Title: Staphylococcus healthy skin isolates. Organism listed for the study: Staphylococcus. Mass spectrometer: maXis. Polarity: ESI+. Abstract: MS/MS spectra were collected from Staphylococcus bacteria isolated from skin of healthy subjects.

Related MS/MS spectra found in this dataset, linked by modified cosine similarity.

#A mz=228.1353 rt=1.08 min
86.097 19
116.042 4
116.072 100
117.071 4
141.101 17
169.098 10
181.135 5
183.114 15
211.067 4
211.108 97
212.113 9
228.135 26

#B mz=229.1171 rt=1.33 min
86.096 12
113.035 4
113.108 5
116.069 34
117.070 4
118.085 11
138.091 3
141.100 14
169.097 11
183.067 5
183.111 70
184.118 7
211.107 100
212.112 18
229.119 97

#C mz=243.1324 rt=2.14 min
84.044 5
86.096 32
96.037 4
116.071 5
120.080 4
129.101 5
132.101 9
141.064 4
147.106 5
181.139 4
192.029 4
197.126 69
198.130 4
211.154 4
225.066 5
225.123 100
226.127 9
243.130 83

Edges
C = B +CH2 (14.015)
B = A +O -HN (0.982)

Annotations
C: [M+H]+ of C11H18N2O4. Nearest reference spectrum PyroglutamylIsoleucine, CCC(C)C(NC(=O)C1CCC(=O)N1)C(=O)O; the fit is partial, so an isomer is as likely.
B: Ion formula C10H17N2O4+; adduct and structure open. Possibly formed in the source.
A: Ion formula C10H18N3O3+; adduct and structure open. Likely class: Carboxylic acids and derivatives.
